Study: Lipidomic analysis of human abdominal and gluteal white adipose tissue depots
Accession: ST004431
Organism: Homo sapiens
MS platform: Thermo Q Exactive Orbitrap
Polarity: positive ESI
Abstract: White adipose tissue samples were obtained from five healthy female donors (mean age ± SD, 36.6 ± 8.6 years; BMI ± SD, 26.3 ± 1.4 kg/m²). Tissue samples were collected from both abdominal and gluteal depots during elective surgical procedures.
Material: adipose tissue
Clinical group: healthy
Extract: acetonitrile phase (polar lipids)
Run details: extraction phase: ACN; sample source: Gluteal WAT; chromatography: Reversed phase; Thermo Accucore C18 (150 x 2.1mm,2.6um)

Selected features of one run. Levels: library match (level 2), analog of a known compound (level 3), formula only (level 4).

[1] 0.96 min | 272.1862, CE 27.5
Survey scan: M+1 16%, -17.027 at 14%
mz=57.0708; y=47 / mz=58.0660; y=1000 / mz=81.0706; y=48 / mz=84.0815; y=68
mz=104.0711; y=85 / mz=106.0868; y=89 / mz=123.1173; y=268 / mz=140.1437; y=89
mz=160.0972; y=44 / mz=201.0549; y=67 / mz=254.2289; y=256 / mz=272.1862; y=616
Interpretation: Likely formula C14H25NO4 ([M+H]+, ion C14H26NO4+). Class: Fatty Acyls. Estimated probability 0.92.
Peak assignments: 57.0708 = C4H9+; 58.0660 = C3H8N+; 81.0706 = C6H9+ (loss of C8H17NO4); 84.0815 = C5H10N+ (loss of C9H16O4); 104.0711 = C4H10NO2+ (loss of C10H16O2); 106.0868 = C4H12NO2+ (loss of C10H14O2); 123.1173 = C9H15+ (loss of C5H11NO4); 140.1437 = C9H18N+ (loss of C5H8O4); 160.0972 = C7H14NO3+ (loss of C7H12O); 272.1862 = C14H26NO4+ precursor
Ranked candidates for C14H25NO4 [M+H]+: COC(=O)CCC(=O)OC1CC(C)(C)NC(C)(C)C1, p=25%; CC1(C)CC(OC(=O)CCCC(=O)O)CC(C)(C)N1, p=23%; CC(CC(=O)OC1CC(C)(C)NC(C)(C)C1)C(=O)O, p=4%; not listed, p=48%

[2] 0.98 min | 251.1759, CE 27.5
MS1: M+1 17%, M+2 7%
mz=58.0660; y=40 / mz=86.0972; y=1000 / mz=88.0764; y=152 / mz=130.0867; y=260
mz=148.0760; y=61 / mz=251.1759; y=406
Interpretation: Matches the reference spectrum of Lidocaine-N-Oxide. Formula C14H22N2O2, ion [M+H]+, structure CC[N+]([O-])(CC)CC(=O)Nc1c(C)cccc1C.
Peak assignments: 58.0660 = C3H8N+ (loss of C11H15NO2); 86.0972 = C5H12N+ (loss of C9H11NO2); 88.0764 = C4H10NO+ (piece *[N+]([O-])(CC)CC); 130.0867 = C6H12NO2+ (piece *C(=O)C[N+]([O-])(CC)CC); 148.0760 = C9H10NO+ (piece *C(=O)Nc1c(C)cccc1C); 251.1759 = C14H23N2O2+ precursor

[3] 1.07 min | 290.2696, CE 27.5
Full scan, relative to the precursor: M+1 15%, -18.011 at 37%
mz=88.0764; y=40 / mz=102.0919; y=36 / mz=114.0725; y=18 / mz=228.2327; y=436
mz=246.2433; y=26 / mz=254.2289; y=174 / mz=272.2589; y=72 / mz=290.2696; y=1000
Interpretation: Composition C16H36NO3+; not identified further. Estimated probability 0.95.
Peak assignments: 88.0764 = C4H10NO+; 102.0919 = C5H12NO+ (loss of C11H24O2); 228.2327 = C14H30NO+ (loss of C2H6O2); 246.2433 = C14H32NO2+ (loss of C2H4O); 272.2589 = C16H34NO2+ (loss of H2O); 290.2696 = C16H36NO3+ precursor
Ranked candidates for C16H35NO3 [M+H]+: 2-[decyl-[2-(2-hydroxyethoxy)ethyl]amino]ethanol, CCCCCCCCCCN(CCO)CCOCCO, p=18%; not listed, p=82%

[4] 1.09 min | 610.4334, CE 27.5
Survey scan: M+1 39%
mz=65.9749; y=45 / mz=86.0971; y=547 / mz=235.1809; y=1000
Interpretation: Unassigned.

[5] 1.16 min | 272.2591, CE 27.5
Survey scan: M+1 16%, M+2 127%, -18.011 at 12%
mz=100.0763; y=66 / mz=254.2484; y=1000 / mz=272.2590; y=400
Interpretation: Likely formula C16H33NO2 ([M+H]+, ion C16H34NO2+). Estimated probability 0.80.
Peak assignments: 100.0763 = C5H10NO+ (loss of C11H24O); 254.2484 = C16H32NO+ (loss of H2O); 272.2590 = C16H34NO2+ precursor
Ranked candidates for C16H33NO2 [M+H]+: CCCCCCCCCCCCN1CCOC(O)C1 (in silico), p=11%; not listed, p=89%

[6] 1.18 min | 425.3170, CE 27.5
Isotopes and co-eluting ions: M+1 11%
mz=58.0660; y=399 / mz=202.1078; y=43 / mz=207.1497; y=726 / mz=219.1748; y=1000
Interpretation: Composition C27H41N2O2+; not identified further. Estimated probability 0.99.
Peak assignments: 58.0660 = C3H8N+; 207.1497 = C12H19N2O+; 219.1748 = C15H23O+
Ranked candidates for C27H40N2O2 [M+H]+: CCN(CC(=O)Nc1c(C)cccc1C)Cc1cc(C(C)(C)C)c(O)c(C(C)(C)C)c1 (in silico), p=12%; not listed, p=88%

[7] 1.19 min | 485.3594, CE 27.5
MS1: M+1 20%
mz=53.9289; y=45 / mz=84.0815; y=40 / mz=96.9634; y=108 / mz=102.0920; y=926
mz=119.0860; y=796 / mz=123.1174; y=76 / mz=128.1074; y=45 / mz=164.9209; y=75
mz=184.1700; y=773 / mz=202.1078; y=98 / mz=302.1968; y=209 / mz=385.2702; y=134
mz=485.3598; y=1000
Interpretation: Likely formula C26H48N2O6 ([M+H]+, ion C26H49N2O6+). Estimated probability 0.95.
Peak assignments: 84.0815 = C5H10N+; 102.0920 = C5H12NO+; 119.0860 = C9H11+; 123.1174 = C9H15+; 128.1074 = C7H14NO+; 184.1700 = C11H22NO+; 202.1078 = C9H16NO4+; 302.1968 = C15H28NO5+ (loss of C11H21NO); 385.2702 = C20H37N2O5+ (loss of C6H12O); 485.3598 = C26H49N2O6+ precursor
Ranked candidates for C26H48N2O6 [M+H]+: CC1(C)CC(OC(=O)CCC(=O)OC2CC(C)(C)N(CCO)C(C)(C)C2)CC(C)(C)N1CCO, p=17%; CCON1C(C)(C)CC(OC(=O)CCC(=O)OC2CC(C)(C)N(OCC)C(C)(C)C2)CC1(C)C, p=5%; CC(O)N1C(C)(C)CC(OC(=O)CCC(=O)OC2CC(C)(C)N(C(C)O)C(C)(C)C2)CC1(C)C, p=4%; CC1(C)CC(O)CC(C)(C)N1CCOC(=O)CCC(=O)OCCN1C(C)(C)CC(O)CC1(C)C (in silico), p=4%; not listed, p=70%

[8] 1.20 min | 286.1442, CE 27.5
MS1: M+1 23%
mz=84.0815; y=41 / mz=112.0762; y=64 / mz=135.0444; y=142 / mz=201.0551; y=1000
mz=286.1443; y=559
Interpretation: Level 2: Piperine | C17H19NO3 | [M+H]+ | O=C(C=CC=Cc1ccc2c(c1)OCO2)N1CCCCC1.
Peak assignments: 84.0815 = C5H10N+ tetrahydropyridinium (piperidine type); 112.0762 = C6H10NO+ (piece *C(=O)N1CCCCC1); 135.0444 = C8H7O2+ (loss of C9H13NO); 201.0551 = C12H9O3+ (piece *C(=O)C=CC=Cc1ccc2c(c1)OCO2); 286.1443 = C17H20NO3+ precursor

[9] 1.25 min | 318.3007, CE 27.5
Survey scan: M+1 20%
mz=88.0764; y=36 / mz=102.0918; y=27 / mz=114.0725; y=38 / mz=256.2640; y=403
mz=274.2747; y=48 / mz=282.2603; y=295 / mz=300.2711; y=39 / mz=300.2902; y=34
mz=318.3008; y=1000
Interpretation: Composition C18H40NO3+; not identified further. Estimated probability 0.99.
Peak assignments: 88.0764 = C4H10NO+; 102.0918 = C5H12NO+; 256.2640 = C16H34NO+ (loss of C2H6O2); 274.2747 = C16H36NO2+ (loss of C2H4O); 300.2902 = C18H38NO2+ (loss of H2O); 318.3008 = C18H40NO3+ precursor

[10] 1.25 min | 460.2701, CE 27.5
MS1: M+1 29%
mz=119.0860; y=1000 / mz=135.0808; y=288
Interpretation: Formula only (level 4): ion C26H38NO6+; adduct uncertain.
Peak assignments: 119.0860 = C9H11+; 135.0808 = C9H11O+

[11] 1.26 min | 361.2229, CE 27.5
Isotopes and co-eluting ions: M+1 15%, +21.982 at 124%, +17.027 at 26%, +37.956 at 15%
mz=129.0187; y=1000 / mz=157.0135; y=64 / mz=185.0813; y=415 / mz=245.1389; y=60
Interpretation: Putatively Tributyl citrate (C18H32O7, [M+H]+): CCCCOC(=O)CC(O)(CC(=O)OCCCC)C(=O)OCCCC.
Peak assignments: 129.0187 = C5H5O4+; 157.0135 = C6H5O5+; 185.0813 = C9H13O4+ (loss of C9H20O3)

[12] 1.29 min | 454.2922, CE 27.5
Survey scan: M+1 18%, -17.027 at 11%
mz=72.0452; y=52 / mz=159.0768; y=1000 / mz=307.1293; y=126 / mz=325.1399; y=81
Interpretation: Likely formula C23H36N2O6 ([M+NH4]+, ion C23H40N3O6+). Estimated probability 0.96.
Peak assignments: 72.0452 = C3H6NO+; 159.0768 = C6H11N2O3+; 325.1399 = C15H21N2O6+ (loss of C8H19N)
Ranked candidates for C23H36N2O6 [M+NH4]+: CC(C)(C)c1cc(CCC(=O)OCCNC(=O)C(=O)NCCO)cc(C(C)(C)C)c1O (in silico), p=23%; not listed, p=77%

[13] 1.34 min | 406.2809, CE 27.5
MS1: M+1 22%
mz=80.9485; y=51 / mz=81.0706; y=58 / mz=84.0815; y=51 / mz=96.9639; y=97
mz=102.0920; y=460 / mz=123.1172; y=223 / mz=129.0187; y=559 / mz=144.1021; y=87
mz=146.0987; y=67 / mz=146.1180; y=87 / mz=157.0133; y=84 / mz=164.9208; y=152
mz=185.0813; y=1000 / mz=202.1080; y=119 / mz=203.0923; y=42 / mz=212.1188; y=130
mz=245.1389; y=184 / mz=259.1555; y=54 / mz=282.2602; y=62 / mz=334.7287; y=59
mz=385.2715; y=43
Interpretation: Composition C20H40NO7+; not identified further. Estimated probability 0.92.
Peak assignments: 81.0706 = C6H9+; 123.1172 = C9H15+; 129.0187 = C5H5O4+; 157.0133 = C6H5O5+; 185.0813 = C9H13O4+; 202.1080 = C9H16NO4+; 203.0923 = C9H15O5+; 245.1389 = C12H21O5+ (loss of C8H19NO2); 259.1555 = C13H23O5+ (loss of C7H17NO2)

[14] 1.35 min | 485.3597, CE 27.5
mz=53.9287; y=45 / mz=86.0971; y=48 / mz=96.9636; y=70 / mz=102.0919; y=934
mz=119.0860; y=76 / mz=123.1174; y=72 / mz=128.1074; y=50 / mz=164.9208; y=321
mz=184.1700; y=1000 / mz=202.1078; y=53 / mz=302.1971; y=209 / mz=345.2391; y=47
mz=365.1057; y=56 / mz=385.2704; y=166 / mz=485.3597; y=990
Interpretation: Likely formula C26H48N2O6 ([M+H]+, ion C26H49N2O6+). Estimated probability 0.96.
Peak assignments: 86.0971 = C5H12N+; 102.0919 = C5H12NO+; 119.0860 = C9H11+; 123.1174 = C9H15+; 128.1074 = C7H14NO+; 184.1700 = C11H22NO+; 202.1078 = C9H16NO4+; 302.1971 = C15H28NO5+ (loss of C11H21NO); 345.2391 = C17H33N2O5+ (loss of C9H16O); 385.2704 = C20H37N2O5+ (loss of C6H12O); 485.3597 = C26H49N2O6+ precursor
Ranked candidates for C26H48N2O6 [M+H]+: CC1(C)CC(OC(=O)CCC(=O)OC2CC(C)(C)N(CCO)C(C)(C)C2)CC(C)(C)N1CCO, p=49%; CCON1C(C)(C)CC(OC(=O)CCC(=O)OC2CC(C)(C)N(OCC)C(C)(C)C2)CC1(C)C, p=5%; not listed, p=46%

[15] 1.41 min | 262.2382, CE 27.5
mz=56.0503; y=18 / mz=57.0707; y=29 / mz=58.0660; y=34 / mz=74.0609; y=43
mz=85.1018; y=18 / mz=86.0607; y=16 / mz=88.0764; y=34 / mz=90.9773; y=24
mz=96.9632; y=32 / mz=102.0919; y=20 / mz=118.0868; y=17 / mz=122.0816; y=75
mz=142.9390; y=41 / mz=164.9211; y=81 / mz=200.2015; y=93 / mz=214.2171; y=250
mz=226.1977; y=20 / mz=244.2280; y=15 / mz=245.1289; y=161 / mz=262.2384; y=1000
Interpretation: Composition C14H32NO3+; not identified further. Estimated probability 0.96.
Peak assignments: 56.0503 = C3H6N+; 57.0707 = C4H9+; 58.0660 = C3H8N+; 74.0609 = C3H8NO+ (loss of C11H24O2); 85.1018 = C6H13+ (loss of C8H19NO3); 86.0607 = C4H8NO+ (loss of C10H24O2); 88.0764 = C4H10NO+ (loss of C10H22O2); 102.0919 = C5H12NO+ (loss of C9H20O2); 118.0868 = C5H12NO2+ (loss of C9H20O); 122.0816 = C4H12NO3+ (loss of C10H20); 200.2015 = C12H26NO+ (loss of C2H6O2); 214.2171 = C13H28NO+ (loss of CH4O2); 244.2280 = C14H30NO2+ (loss of H2O); 262.2384 = C14H32NO3+ precursor
Ranked candidates for C14H32NO3 [M]+: CCCCCCCCCC[N+](O)(CCO)CCO (in silico), p=18%; not listed, p=82%

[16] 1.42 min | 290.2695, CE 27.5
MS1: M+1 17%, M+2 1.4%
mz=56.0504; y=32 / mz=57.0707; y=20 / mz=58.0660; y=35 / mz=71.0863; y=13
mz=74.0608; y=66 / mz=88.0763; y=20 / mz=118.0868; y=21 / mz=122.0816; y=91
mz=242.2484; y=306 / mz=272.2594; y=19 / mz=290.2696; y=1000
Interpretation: Likely formula C16H35NO3 ([M+H]+, ion C16H36NO3+). Estimated probability 0.90.
Peak assignments: 56.0504 = C3H6N+; 57.0707 = C4H9+; 58.0660 = C3H8N+; 71.0863 = C5H11+; 74.0608 = C3H8NO+; 88.0763 = C4H10NO+; 118.0868 = C5H12NO2+ (loss of C11H24O); 122.0816 = C4H12NO3+ (loss of C12H24); 242.2484 = C15H32NO+ (loss of CH4O2); 272.2594 = C16H34NO2+ (loss of H2O); 290.2696 = C16H36NO3+ precursor
Ranked candidates for C16H35NO3 [M+H]+: N,N-bis(2-hydroxyethyl)dodecan-1-amine oxide, CCCCCCCCCCCC[N+]([O-])(CCO)CCO, p=49%; not listed, p=51%

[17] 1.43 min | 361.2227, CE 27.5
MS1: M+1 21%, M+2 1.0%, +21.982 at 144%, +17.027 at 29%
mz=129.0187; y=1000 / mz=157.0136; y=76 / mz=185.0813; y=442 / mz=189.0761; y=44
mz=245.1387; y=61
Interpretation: Neutral formula C18H32O7 ([M+H]+); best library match Tributyl citrate, SMILES CCCCOC(=O)CC(O)(CC(=O)OCCCC)C(=O)OCCCC.
Peak assignments: 129.0187 = C5H5O4+; 157.0136 = C6H5O5+; 185.0813 = C9H13O4+ (loss of C9H20O3)

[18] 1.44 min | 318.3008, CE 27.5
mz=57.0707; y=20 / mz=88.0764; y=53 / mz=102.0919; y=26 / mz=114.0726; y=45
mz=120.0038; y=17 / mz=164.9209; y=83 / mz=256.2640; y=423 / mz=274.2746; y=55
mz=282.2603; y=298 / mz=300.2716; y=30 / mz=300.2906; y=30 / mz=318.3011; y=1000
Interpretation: Composition C18H40NO3+; not identified further. Estimated probability 0.99.
Peak assignments: 57.0707 = C4H9+; 88.0764 = C4H10NO+; 102.0919 = C5H12NO+; 256.2640 = C16H34NO+ (loss of C2H6O2); 274.2746 = C16H36NO2+ (loss of C2H4O); 300.2906 = C18H38NO2+ (loss of H2O); 318.3011 = C18H40NO3+ precursor

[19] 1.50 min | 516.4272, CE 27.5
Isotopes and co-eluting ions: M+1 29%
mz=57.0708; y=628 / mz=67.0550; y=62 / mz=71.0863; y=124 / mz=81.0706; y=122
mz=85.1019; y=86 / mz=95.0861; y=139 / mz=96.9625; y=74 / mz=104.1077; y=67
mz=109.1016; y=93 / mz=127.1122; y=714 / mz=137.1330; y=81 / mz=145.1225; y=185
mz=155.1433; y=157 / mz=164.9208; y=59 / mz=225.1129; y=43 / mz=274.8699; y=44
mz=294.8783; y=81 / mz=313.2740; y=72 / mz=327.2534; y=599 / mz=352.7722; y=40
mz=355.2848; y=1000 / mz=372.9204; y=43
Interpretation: Likely formula C29H54O6 ([M+NH4]+, ion C29H58NO6+). Estimated probability 0.98.
Peak assignments: 57.0708 = C4H9+; 67.0550 = C5H7+; 71.0863 = C5H11+; 81.0706 = C6H9+; 85.1019 = C6H13+; 95.0861 = C7H11+; 109.1016 = C8H13+; 127.1122 = C8H15O+; 137.1330 = C10H17+; 145.1225 = C8H17O2+; 155.1433 = C10H19O+; 225.1129 = C12H17O4+; 313.2740 = C19H37O3+; 327.2534 = C19H35O4+ (loss of C10H23NO2); 355.2848 = C21H39O4+ (loss of C8H19NO2)

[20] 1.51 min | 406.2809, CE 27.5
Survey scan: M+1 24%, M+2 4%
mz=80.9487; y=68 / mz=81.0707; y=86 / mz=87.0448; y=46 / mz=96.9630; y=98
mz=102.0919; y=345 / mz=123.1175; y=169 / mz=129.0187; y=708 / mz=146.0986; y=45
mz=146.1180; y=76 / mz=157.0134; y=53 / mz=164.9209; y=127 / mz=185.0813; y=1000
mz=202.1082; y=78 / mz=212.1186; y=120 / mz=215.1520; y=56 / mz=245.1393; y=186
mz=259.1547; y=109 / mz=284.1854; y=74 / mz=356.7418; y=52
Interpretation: Composition C20H40NO7+; not identified further. Estimated probability 0.99.
Peak assignments: 81.0707 = C6H9+; 87.0448 = C4H7O2+; 123.1175 = C9H15+; 129.0187 = C5H5O4+; 157.0134 = C6H5O5+; 185.0813 = C9H13O4+; 202.1082 = C9H16NO4+; 245.1393 = C12H21O5+ (loss of C8H19NO2); 259.1547 = C13H23O5+ (loss of C7H17NO2)
